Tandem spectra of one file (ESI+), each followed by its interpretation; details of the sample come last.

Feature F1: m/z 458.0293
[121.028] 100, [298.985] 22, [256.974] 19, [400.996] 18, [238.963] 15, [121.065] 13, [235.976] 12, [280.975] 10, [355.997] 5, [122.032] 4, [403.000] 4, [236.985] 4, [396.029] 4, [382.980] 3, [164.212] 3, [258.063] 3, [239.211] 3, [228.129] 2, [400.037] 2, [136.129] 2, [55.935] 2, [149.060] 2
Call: Unassigned. Eluted at 2.0 min.

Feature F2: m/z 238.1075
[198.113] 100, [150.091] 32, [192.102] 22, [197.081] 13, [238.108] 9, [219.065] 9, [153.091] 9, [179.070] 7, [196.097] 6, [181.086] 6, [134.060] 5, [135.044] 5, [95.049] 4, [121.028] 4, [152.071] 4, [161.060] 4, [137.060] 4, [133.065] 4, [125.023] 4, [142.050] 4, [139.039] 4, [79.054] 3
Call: Ion C12H16NO4+, likely [M+H]+ of C12H15NO4; structure open. Eluted at 2.0 min.
Assigned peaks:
- 95.049 C6H7O+ loss of C6H9NO3
- 121.028 C7H5O2+ loss of C5H11NO2
- 133.065 C9H9O+ loss of C3H7NO3
- 134.060 C8H8NO+ loss of C4H8O3
- 135.044 C8H7O2+ loss of C4H9NO2
- 137.060 C8H9O2+ loss of C4H7NO2
- 150.091 C9H12NO+ loss of C3H4O3
- 152.071 C8H10NO2+ loss of C4H6O2
- 153.091 C9H13O2+ loss of C3H3NO2
- 161.060 C10H9O2+ loss of C2H7NO2
- 179.070 C10H11O3+ loss of C2H5NO
- 181.086 C10H13O3+ loss of C2H3NO
- 192.102 C11H14NO2+ loss of CH2O2
- 196.097 C10H14NO3+ loss of C2H2O
- 197.081 C10H13O4+ loss of C2H3N
- 238.108 C12H16NO4+ (precursor)

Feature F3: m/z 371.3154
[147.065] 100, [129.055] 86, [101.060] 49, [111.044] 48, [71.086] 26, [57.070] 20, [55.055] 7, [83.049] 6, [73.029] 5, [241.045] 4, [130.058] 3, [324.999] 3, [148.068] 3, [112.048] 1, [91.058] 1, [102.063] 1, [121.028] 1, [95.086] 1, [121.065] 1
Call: Neutral formula C22H42O4 ([M+H]+); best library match Di(2-ethylhexyl) adipate, SMILES CCC(CCCC)COC(=O)CCCCC(=O)OCC(CC)CCCC. Eluted at 2.0 min.
Assigned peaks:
- 55.055 C4H7+
- 57.070 C4H9+ (piece *CCCC)
- 71.086 C5H11+
- 83.049 C5H7O+
- 101.060 C5H9O2+
- 111.044 C6H7O2+
- 129.055 C6H9O3+
- 147.065 C6H11O4+

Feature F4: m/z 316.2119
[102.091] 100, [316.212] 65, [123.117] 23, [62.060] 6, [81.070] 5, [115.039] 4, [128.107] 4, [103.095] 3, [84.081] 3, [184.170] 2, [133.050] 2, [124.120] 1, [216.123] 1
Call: Ion C16H30NO5+, likely [M+H]+ of C16H29NO5; structure open. Eluted at 2.1 min.
Chance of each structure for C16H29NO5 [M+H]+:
- COC(=O)CCC(=O)OCCN1C(C)(C)CC(O)CC1(C)C: 11%
- CC1(C)CC(OC(=O)CCCC(=O)O)CC(C)(C)N1CCO (in silico): 3%
- COC(=O)CCC(=O)OC1CC(C)(C)N(CCO)C(C)(C)C1 (in silico): 3%
- something else: 83%
Assigned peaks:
- 62.060 C2H8NO+
- 81.070 C6H9+
- 102.091 C5H12NO+
- 123.117 C9H15+ loss of C7H15NO5
- 316.212 C16H30NO5+ (precursor)

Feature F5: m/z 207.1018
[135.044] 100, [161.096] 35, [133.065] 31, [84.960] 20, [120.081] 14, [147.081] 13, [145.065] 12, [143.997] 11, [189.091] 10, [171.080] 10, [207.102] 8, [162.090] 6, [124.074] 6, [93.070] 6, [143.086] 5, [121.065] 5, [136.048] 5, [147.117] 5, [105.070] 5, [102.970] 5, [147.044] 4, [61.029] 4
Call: Precursor ion composition C12H15O3+; no structure assigned. Eluted at 2.1 min.
Assigned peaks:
- 61.029 C2H5O2+ loss of C10H10O
- 93.070 C7H9+ loss of C5H6O3
- 105.070 C8H9+ loss of C4H6O3
- 121.065 C8H9O+ loss of C4H6O2
- 133.065 C9H9O+ loss of C3H6O2
- 135.044 C8H7O2+ loss of C4H8O
- 143.086 C11H11+ loss of CH2O2 + H2O
- 145.065 C10H9O+ loss of C2H6O2
- 147.044 C9H7O2+ loss of C3H8O
- 147.081 C10H11O+ loss of C2H4O2
- 161.096 C11H13O+ loss of CH2O2
- 171.080 C12H11O+ loss of 2 H2O
- 189.091 C12H13O2+ loss of H2O
- 207.102 C12H15O3+ (precursor)

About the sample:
Sample origin: Alternaria
MS platform: Q Exactive
Sample: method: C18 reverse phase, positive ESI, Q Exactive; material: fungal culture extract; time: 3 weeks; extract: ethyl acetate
Data set: Chemical and Genetic Fungal Diversity
MassIVE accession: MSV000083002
